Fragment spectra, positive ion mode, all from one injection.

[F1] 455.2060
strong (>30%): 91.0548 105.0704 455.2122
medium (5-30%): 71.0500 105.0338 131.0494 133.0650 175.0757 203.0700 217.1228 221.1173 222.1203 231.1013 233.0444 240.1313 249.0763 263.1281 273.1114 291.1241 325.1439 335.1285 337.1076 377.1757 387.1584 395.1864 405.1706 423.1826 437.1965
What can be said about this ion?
Composition C26H31O7+; not identified further. Retention 2.9 min.
Assigned peaks: 71.0500: C4H7O+; 91.0548: C7H7+; 105.0338: C7H5O+; 105.0704: C8H9+; 131.0494: C9H7O+; 133.0650: C9H9O+; 175.0757: C11H11O2+; 217.1228: C14H17O2+; 221.1173: C13H17O3+; 233.0444: C12H9O5+; 249.0763: C13H13O5+; 263.1281: C15H19O4+; 291.1241: C16H19O5+; 325.1439: C20H21O4+; 335.1285: C21H19O4+; 337.1076: C20H17O5+; 377.1757: C24H25O4+ (C2H6O3 lost); 395.1864: C24H27O5+ (C2H4O2 lost); 405.1706: C25H25O5+ (CH6O2 lost); 423.1826: C25H27O6+ (CH4O lost); 437.1965: C26H29O6+ (H2O lost); 455.2122: C26H31O7+ (precursor)

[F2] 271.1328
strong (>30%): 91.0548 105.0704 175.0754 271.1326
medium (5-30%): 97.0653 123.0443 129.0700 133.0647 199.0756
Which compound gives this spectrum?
Composition C17H19O3+; not identified further. Retention 2.9 min.
Assigned peaks: 91.0548: C7H7+; 97.0653: C6H9O+; 105.0704: C8H9+; 123.0443: C7H7O2+; 129.0700: C10H9+; 133.0647: C9H9O+; 175.0754: C11H11O2+ (C6H8O lost); 199.0756: C13H11O2+ (C4H8O lost); 271.1326: C17H19O3+ (precursor)

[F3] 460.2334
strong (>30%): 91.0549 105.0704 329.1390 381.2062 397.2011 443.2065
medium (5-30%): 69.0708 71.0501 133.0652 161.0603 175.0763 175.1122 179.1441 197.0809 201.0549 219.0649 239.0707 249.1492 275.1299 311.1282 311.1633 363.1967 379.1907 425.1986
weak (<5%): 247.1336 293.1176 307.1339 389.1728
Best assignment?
Ion C25H34NO7+, likely [M+NH4]+ of C25H30O7; structure open. Retention 2.9 min.
Assigned peaks: 69.0708: C5H9+; 71.0501: C4H7O+; 91.0549: C7H7+; 105.0704: C8H9+; 133.0652: C9H9O+; 161.0603: C10H9O2+; 175.0763: C11H11O2+; 175.1122: C12H15O+; 179.1441: C12H19O+; 197.0809: C10H13O4+; 201.0549: C12H9O3+; 239.0707: C15H11O3+; 247.1336: C15H19O3+; 249.1492: C15H21O3+; 275.1299: C16H19O4+; 311.1282: C19H19O4+; 329.1390: C19H21O5+; 363.1967: C24H27O3+ (CH7NO4 lost); 379.1907: C24H27O4+ (CH7NO3 lost); 381.2062: C24H29O4+ (CH5NO3 lost); 397.2011: C24H29O5+ (CH5NO2 lost); 425.1986: C25H29O6+ (H2O + NH3 lost); 443.2065: C25H31O7+ (NH3 lost)

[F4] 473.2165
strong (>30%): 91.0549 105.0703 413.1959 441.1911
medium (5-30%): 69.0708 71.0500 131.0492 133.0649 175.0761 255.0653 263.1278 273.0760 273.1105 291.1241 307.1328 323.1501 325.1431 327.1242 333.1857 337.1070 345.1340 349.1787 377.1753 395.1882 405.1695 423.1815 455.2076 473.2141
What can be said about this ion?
Composition C26H33O8+; not identified further. Retention 2.9 min.
Assigned peaks: 69.0708: C5H9+; 71.0500: C4H7O+; 91.0549: C7H7+; 105.0703: C8H9+; 131.0492: C9H7O+; 133.0649: C9H9O+; 175.0761: C11H11O2+; 255.0653: C15H11O4+; 263.1278: C15H19O4+; 273.0760: C15H13O5+; 291.1241: C16H19O5+; 323.1501: C17H23O6+; 327.1242: C19H19O5+; 333.1857: C23H25O2+; 345.1340: C19H21O6+; 377.1753: C24H25O4+ (C2H8O4 lost); 395.1882: C24H27O5+ (C2H6O3 lost); 413.1959: C24H29O6+ (C2H4O2 lost); 423.1815: C25H27O6+ (CH6O2 lost); 441.1911: C25H29O7+ (CH4O lost); 455.2076: C26H31O7+ (H2O lost); 473.2141: C26H33O8+ (precursor)

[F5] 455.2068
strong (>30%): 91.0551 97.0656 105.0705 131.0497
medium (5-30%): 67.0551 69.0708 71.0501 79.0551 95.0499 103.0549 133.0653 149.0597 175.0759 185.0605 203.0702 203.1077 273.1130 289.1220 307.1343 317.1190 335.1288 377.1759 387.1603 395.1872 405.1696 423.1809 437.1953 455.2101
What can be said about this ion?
Composition C26H31O7+; not identified further. Retention 2.9 min.
Assigned peaks: 67.0551: C5H7+; 69.0708: C5H9+; 71.0501: C4H7O+; 79.0551: C6H7+; 91.0551: C7H7+; 95.0499: C6H7O+; 97.0656: C6H9O+; 103.0549: C8H7+; 105.0705: C8H9+; 131.0497: C9H7O+; 133.0653: C9H9O+; 149.0597: C9H9O2+; 175.0759: C11H11O2+; 185.0605: C12H9O2+; 203.0702: C12H11O3+; 203.1077: C13H15O2+; 273.1130: C16H17O4+; 307.1343: C20H19O3+; 335.1288: C21H19O4+; 377.1759: C24H25O4+ (C2H6O3 lost); 387.1603: C25H23O4+ (CH8O3 lost); 395.1872: C24H27O5+ (C2H4O2 lost); 405.1696: C25H25O5+ (CH6O2 lost); 423.1809: C25H27O6+ (CH4O lost); 455.2101: C26H31O7+ (precursor)

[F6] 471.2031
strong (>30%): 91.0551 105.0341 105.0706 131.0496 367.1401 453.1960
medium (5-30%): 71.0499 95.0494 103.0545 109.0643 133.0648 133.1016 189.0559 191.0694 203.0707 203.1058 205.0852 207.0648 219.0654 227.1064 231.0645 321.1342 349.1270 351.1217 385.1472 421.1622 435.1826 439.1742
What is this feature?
Composition C26H31O8+; not identified further. Retention 2.9 min.
Assigned peaks: 71.0499: C4H7O+; 91.0551: C7H7+; 95.0494: C6H7O+; 103.0545: C8H7+; 105.0341: C7H5O+; 105.0706: C8H9+; 109.0643: C7H9O+; 131.0496: C9H7O+; 133.0648: C9H9O+; 133.1016: C10H13+; 189.0559: C11H9O3+; 203.0707: C12H11O3+; 219.0654: C12H11O4+; 321.1342: C17H21O6+; 367.1401: C18H23O8+; 435.1826: C26H27O6+ (2 H2O lost)

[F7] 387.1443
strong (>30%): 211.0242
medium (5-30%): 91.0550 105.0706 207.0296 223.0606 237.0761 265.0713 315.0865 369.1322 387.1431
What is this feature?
Composition C21H23O7+; not identified further. Retention 2.9 min.
Assigned peaks: 91.0550: C7H7+; 105.0706: C8H9+; 207.0296: C10H7O5+; 211.0242: C9H7O6+; 223.0606: C11H11O5+; 237.0761: C12H13O5+; 265.0713: C13H13O6+; 315.0865: C17H15O6+ (C4H8O lost); 387.1431: C21H23O7+ (precursor)

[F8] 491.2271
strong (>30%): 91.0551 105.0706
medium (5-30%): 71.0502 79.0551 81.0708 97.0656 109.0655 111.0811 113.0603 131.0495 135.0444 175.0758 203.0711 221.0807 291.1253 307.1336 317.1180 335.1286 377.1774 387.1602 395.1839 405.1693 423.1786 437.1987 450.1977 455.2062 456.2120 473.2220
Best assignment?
Composition C26H35O9+; not identified further. Retention 2.9 min.
Assigned peaks: 71.0502: C4H7O+; 79.0551: C6H7+; 81.0708: C6H9+; 91.0551: C7H7+; 97.0656: C6H9O+; 105.0706: C8H9+; 109.0655: C7H9O+; 111.0811: C7H11O+; 113.0603: C6H9O2+; 131.0495: C9H7O+; 135.0444: C8H7O2+; 175.0758: C11H11O2+; 203.0711: C12H11O3+; 377.1774: C24H25O4+; 387.1602: C25H23O4+; 437.1987: C26H29O6+ (3 H2O lost)

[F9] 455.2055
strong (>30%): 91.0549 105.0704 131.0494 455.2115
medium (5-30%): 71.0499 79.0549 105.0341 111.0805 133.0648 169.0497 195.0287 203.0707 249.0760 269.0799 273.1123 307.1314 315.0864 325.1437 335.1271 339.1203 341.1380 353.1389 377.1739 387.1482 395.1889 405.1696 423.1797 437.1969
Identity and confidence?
Composition C26H31O7+; not identified further. Retention 2.9 min.
Assigned peaks: 71.0499: C4H7O+; 79.0549: C6H7+; 91.0549: C7H7+; 105.0341: C7H5O+; 105.0704: C8H9+; 111.0805: C7H11O+; 131.0494: C9H7O+; 133.0648: C9H9O+; 169.0497: C8H9O4+; 195.0287: C9H7O5+; 203.0707: C12H11O3+; 249.0760: C13H13O5+; 273.1123: C16H17O4+; 315.0864: C17H15O6+; 325.1437: C20H21O4+; 353.1389: C21H21O5+; 405.1696: C25H25O5+ (CH6O2 lost); 437.1969: C26H29O6+ (H2O lost); 455.2115: C26H31O7+ (precursor)

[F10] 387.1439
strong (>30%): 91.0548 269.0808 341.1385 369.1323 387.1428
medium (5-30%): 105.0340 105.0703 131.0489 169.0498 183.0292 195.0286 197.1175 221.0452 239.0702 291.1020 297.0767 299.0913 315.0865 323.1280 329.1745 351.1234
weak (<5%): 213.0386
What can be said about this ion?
Composition C21H23O7+; not identified further. Retention 2.9 min.
Assigned peaks: 91.0548: C7H7+; 105.0340: C7H5O+; 105.0703: C8H9+; 131.0489: C9H7O+; 169.0498: C8H9O4+; 183.0292: C8H7O5+; 195.0286: C9H7O5+; 197.1175: C11H17O3+; 221.0452: C11H9O5+; 291.1020: C19H15O3+ (C2H8O4 lost); 297.0767: C17H13O5+ (C4H10O2 lost); 315.0865: C17H15O6+ (C4H8O lost); 323.1280: C20H19O4+ (CH2O2 + H2O lost); 341.1385: C20H21O5+ (CH2O2 lost); 351.1234: C21H19O5+ (2 H2O lost); 387.1428: C21H23O7+ (precursor)

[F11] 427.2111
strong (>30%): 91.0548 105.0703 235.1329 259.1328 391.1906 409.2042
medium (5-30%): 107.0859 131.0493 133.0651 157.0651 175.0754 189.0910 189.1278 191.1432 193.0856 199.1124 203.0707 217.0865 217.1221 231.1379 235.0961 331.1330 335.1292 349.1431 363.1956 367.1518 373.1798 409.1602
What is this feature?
Ion C25H31O6+, likely [M+H]+ of C25H30O6; structure open. Retention 3.0 min.
Assigned peaks: 91.0548: C7H7+; 105.0703: C8H9+; 107.0859: C8H11+; 131.0493: C9H7O+; 133.0651: C9H9O+; 157.0651: C11H9O+; 175.0754: C11H11O2+; 189.0910: C12H13O2+; 189.1278: C13H17O+; 191.1432: C13H19O+; 199.1124: C14H15O+; 203.0707: C12H11O3+; 217.0865: C13H13O3+; 231.1379: C15H19O2+; 235.1329: C14H19O3+; 331.1330: C22H19O3+ (C3H12O3 lost); 363.1956: C24H27O3+ (CH2O2 + H2O lost); 373.1798: C25H25O3+ (3 H2O lost); 391.1906: C25H27O4+ (2 H2O lost); 409.2042: C25H29O5+ (H2O lost)

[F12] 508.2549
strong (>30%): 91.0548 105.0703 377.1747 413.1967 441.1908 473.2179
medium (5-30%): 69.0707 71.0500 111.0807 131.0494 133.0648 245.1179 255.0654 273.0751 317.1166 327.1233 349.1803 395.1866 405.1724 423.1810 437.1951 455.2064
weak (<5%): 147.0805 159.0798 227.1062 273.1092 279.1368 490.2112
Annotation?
Ion C26H38NO9+, likely [M+NH4]+ of C26H34O9; structure open. Retention 3.0 min.
Assigned peaks: 69.0707: C5H9+; 71.0500: C4H7O+; 91.0548: C7H7+; 105.0703: C8H9+; 111.0807: C7H11O+; 131.0494: C9H7O+; 133.0648: C9H9O+; 147.0805: C10H11O+; 245.1179: C15H17O3+; 255.0654: C15H11O4+; 349.1803: C23H25O3+; 377.1747: C24H25O4+; 395.1866: C24H27O5+; 405.1724: C25H25O5+; 413.1967: C24H29O6+ (C2H9NO3 lost); 423.1810: C25H27O6+ (CH11NO3 lost); 441.1908: C25H29O7+ (CH9NO2 lost); 455.2064: C26H31O7+ (2 H2O + NH3 lost); 473.2179: C26H33O8+ (H2O + NH3 lost)

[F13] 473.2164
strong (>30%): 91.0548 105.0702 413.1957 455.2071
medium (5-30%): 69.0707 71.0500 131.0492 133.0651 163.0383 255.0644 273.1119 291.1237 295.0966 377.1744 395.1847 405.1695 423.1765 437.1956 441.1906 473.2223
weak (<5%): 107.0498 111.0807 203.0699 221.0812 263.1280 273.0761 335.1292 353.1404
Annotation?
Composition C26H33O8+; not identified further. Retention 3.0 min.
Assigned peaks: 69.0707: C5H9+; 71.0500: C4H7O+; 91.0548: C7H7+; 105.0702: C8H9+; 107.0498: C7H7O+; 111.0807: C7H11O+; 131.0492: C9H7O+; 133.0651: C9H9O+; 221.0812: C12H13O4+; 263.1280: C15H19O4+; 273.0761: C15H13O5+; 291.1237: C16H19O5+; 295.0966: C18H15O4+; 353.1404: C21H21O5+; 455.2071: C26H31O7+ (H2O lost); 473.2223: C26H33O8+ (precursor)

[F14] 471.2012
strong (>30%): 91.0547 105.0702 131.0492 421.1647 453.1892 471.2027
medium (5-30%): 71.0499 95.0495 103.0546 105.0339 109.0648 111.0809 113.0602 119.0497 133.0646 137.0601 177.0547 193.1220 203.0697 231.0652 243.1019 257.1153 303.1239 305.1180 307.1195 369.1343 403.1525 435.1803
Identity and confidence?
Composition C26H31O8+; not identified further. Retention 3.0 min.
Assigned peaks: 71.0499: C4H7O+; 91.0547: C7H7+; 95.0495: C6H7O+; 103.0546: C8H7+; 105.0339: C7H5O+; 105.0702: C8H9+; 109.0648: C7H9O+; 111.0809: C7H11O+; 113.0602: C6H9O2+; 119.0497: C8H7O+; 131.0492: C9H7O+; 133.0646: C9H9O+; 137.0601: C8H9O2+; 177.0547: C10H9O3+; 231.0652: C13H11O4+; 243.1019: C15H15O3+; 303.1239: C17H19O5+; 305.1180: C20H17O3+; 307.1195: C16H19O6+; 369.1343: C21H21O6+; 421.1647: C25H25O6+ (CH6O2 lost); 435.1803: C26H27O6+ (2 H2O lost); 471.2027: C26H31O8+ (precursor)

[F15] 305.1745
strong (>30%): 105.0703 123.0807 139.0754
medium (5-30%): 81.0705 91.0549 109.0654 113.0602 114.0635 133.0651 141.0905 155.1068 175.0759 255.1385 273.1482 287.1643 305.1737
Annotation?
Composition C18H25O4+; not identified further. Retention 3.0 min.
Assigned peaks: 81.0705: C6H9+; 91.0549: C7H7+; 105.0703: C8H9+; 109.0654: C7H9O+; 113.0602: C6H9O2+; 123.0807: C8H11O+; 133.0651: C9H9O+; 139.0754: C8H11O2+; 155.1068: C9H15O2+; 175.0759: C11H11O2+; 255.1385: C17H19O2+ (CH6O2 lost); 287.1643: C18H23O3+ (H2O lost); 305.1737: C18H25O4+ (precursor)

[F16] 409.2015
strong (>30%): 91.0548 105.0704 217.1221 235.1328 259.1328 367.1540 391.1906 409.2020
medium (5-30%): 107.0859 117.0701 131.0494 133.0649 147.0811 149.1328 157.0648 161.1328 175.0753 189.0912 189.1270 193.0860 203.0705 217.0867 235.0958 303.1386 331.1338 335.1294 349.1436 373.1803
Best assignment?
Composition C25H29O5+; not identified further. Possibly an in-source product of F11. Retention 3.0 min.
Assigned peaks: 91.0548: C7H7+; 105.0704: C8H9+; 107.0859: C8H11+; 117.0701: C9H9+; 131.0494: C9H7O+; 133.0649: C9H9O+; 147.0811: C10H11O+; 149.1328: C11H17+; 157.0648: C11H9O+; 161.1328: C12H17+; 175.0753: C11H11O2+; 189.0912: C12H13O2+; 193.0860: C11H13O3+; 203.0705: C12H11O3+; 217.0867: C13H13O3+; 259.1328: C16H19O3+; 303.1386: C21H19O2+; 331.1338: C22H19O3+ (C3H10O2 lost); 335.1294: C21H19O4+ (C4H10O lost); 349.1436: C22H21O4+ (C3H8O lost); 367.1540: C22H23O5+ (C3H6 lost); 373.1803: C25H25O3+ (2 H2O lost); 391.1906: C25H27O4+ (H2O lost); 409.2020: C25H29O5+ (precursor)

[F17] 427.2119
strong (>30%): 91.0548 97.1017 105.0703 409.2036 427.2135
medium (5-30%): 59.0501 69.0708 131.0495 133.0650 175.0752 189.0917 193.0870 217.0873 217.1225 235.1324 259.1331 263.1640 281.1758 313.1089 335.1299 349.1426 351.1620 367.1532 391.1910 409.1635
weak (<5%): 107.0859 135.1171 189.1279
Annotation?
Ion C25H31O6+, likely [M+H]+ of C25H30O6; structure open. Retention 3.0 min.
Assigned peaks: 59.0501: C3H7O+; 69.0708: C5H9+; 91.0548: C7H7+; 97.1017: C7H13+; 105.0703: C8H9+; 107.0859: C8H11+; 131.0495: C9H7O+; 133.0650: C9H9O+; 135.1171: C10H15+; 175.0752: C11H11O2+; 189.0917: C12H13O2+; 189.1279: C13H17O+; 193.0870: C11H13O3+; 217.0873: C13H13O3+; 217.1225: C14H17O2+; 259.1331: C16H19O3+; 281.1758: C16H25O4+; 313.1089: C18H17O5+; 351.1620: C22H23O4+ (C3H8O2 lost); 391.1910: C25H27O4+ (2 H2O lost); 409.2036: C25H29O5+ (H2O lost); 427.2135: C25H31O6+ (precursor)

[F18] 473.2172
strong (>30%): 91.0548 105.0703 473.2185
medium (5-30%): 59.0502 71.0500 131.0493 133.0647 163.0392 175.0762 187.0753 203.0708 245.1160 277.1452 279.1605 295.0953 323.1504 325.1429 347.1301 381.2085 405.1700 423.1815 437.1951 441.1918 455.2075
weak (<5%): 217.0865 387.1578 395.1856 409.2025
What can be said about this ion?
Composition C26H33O8+; not identified further. Retention 3.0 min.
Assigned peaks: 59.0502: C3H7O+; 71.0500: C4H7O+; 91.0548: C7H7+; 105.0703: C8H9+; 131.0493: C9H7O+; 133.0647: C9H9O+; 163.0392: C9H7O3+; 175.0762: C11H11O2+; 187.0753: C12H11O2+; 203.0708: C12H11O3+; 217.0865: C13H13O3+; 277.1452: C16H21O4+; 279.1605: C16H23O4+; 323.1504: C17H23O6+; 381.2085: C24H29O4+ (C2H4O4 lost); 395.1856: C24H27O5+ (C2H6O3 lost); 405.1700: C25H25O5+ (CH8O3 lost); 409.2025: C25H29O5+ (CH2O2 + H2O lost); 423.1815: C25H27O6+ (CH6O2 lost); 441.1918: C25H29O7+ (CH4O lost); 455.2075: C26H31O7+ (H2O lost); 473.2185: C26H33O8+ (precursor)

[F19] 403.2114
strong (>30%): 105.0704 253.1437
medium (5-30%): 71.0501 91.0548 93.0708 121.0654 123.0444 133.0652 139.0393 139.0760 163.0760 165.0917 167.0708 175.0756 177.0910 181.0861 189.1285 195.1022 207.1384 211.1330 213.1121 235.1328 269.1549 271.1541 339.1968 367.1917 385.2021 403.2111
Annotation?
Composition C23H31O6+; not identified further. Retention 3.1 min.
Assigned peaks: 71.0501: C4H7O+; 91.0548: C7H7+; 93.0708: C7H9+; 105.0704: C8H9+; 121.0654: C8H9O+; 123.0444: C7H7O2+; 133.0652: C9H9O+; 139.0393: C7H7O3+; 139.0760: C8H11O2+; 163.0760: C10H11O2+; 165.0917: C10H13O2+; 167.0708: C9H11O3+; 175.0756: C11H11O2+; 177.0910: C11H13O2+; 181.0861: C10H13O3+; 189.1285: C13H17O+; 195.1022: C11H15O3+; 207.1384: C13H19O2+; 211.1330: C12H19O3+; 213.1121: C11H17O4+; 253.1437: C14H21O4+; 269.1549: C18H21O2+; 271.1541: C14H23O5+; 339.1968: C22H27O3+ (CH2O2 + H2O lost); 367.1917: C23H27O4+ (2 H2O lost); 385.2021: C23H29O5+ (H2O lost); 403.2111: C23H31O6+ (precursor)

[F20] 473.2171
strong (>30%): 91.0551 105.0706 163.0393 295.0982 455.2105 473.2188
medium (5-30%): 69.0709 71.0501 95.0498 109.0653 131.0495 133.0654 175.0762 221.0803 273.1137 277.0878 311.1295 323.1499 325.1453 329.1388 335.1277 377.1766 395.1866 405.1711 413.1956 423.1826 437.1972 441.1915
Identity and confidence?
Composition C26H33O8+; not identified further. Retention 3.1 min.
Assigned peaks: 69.0709: C5H9+; 71.0501: C4H7O+; 91.0551: C7H7+; 95.0498: C6H7O+; 105.0706: C8H9+; 109.0653: C7H9O+; 131.0495: C9H7O+; 133.0654: C9H9O+; 163.0393: C9H7O3+; 175.0762: C11H11O2+; 273.1137: C16H17O4+; 295.0982: C18H15O4+; 311.1295: C19H19O4+; 323.1499: C17H23O6+; 325.1453: C20H21O4+; 329.1388: C19H21O5+; 377.1766: C24H25O4+ (C2H8O4 lost); 395.1866: C24H27O5+ (C2H6O3 lost); 405.1711: C25H25O5+ (CH8O3 lost); 423.1826: C25H27O6+ (CH6O2 lost); 437.1972: C26H29O6+ (2 H2O lost); 441.1915: C25H29O7+ (CH4O lost); 473.2188: C26H33O8+ (precursor)

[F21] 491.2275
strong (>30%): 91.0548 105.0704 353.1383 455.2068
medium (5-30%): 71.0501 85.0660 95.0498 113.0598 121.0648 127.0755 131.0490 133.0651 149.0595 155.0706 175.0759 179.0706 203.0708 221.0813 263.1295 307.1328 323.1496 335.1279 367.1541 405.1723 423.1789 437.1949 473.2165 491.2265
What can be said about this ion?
Composition C26H35O9+; not identified further. Retention 3.1 min.
Assigned peaks: 71.0501: C4H7O+; 85.0660: C5H9O+; 91.0548: C7H7+; 95.0498: C6H7O+; 105.0704: C8H9+; 113.0598: C6H9O2+; 121.0648: C8H9O+; 127.0755: C7H11O2+; 131.0490: C9H7O+; 133.0651: C9H9O+; 149.0595: C9H9O2+; 155.0706: C8H11O3+; 175.0759: C11H11O2+; 179.0706: C10H11O3+; 203.0708: C12H11O3+; 221.0813: C12H13O4+; 263.1295: C15H19O4+; 323.1496: C17H23O6+; 405.1723: C25H25O5+ (CH10O4 lost); 455.2068: C26H31O7+ (2 H2O lost); 491.2265: C26H35O9+ (precursor)

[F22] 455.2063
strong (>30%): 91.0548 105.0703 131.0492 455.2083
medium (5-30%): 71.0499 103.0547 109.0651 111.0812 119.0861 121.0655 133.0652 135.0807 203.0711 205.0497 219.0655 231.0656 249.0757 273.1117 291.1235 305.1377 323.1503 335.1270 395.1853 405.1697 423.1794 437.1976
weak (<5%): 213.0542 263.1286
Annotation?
Composition C26H31O7+; not identified further. Retention 3.1 min.
Assigned peaks: 71.0499: C4H7O+; 91.0548: C7H7+; 103.0547: C8H7+; 105.0703: C8H9+; 109.0651: C7H9O+; 111.0812: C7H11O+; 119.0861: C9H11+; 121.0655: C8H9O+; 131.0492: C9H7O+; 133.0652: C9H9O+; 135.0807: C9H11O+; 203.0711: C12H11O3+; 205.0497: C11H9O4+; 219.0655: C12H11O4+; 231.0656: C13H11O4+; 263.1286: C15H19O4+; 291.1235: C16H19O5+; 323.1503: C17H23O6+; 395.1853: C24H27O5+ (C2H4O2 lost); 405.1697: C25H25O5+ (CH6O2 lost); 437.1976: C26H29O6+ (H2O lost); 455.2083: C26H31O7+ (precursor)

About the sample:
Organism: Secamone ligustrifolia
MS platform: Q Exactive
Preparation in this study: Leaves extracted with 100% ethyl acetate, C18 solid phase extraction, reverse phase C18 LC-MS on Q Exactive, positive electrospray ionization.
Material: leaves
Method: Q Exactive, reverse phase C18, ESI positive
Extract: ethyl acetate (100%)
Dataset: sdiv ecometabolomics toydataset
Tags: ecometabolomics
MassIVE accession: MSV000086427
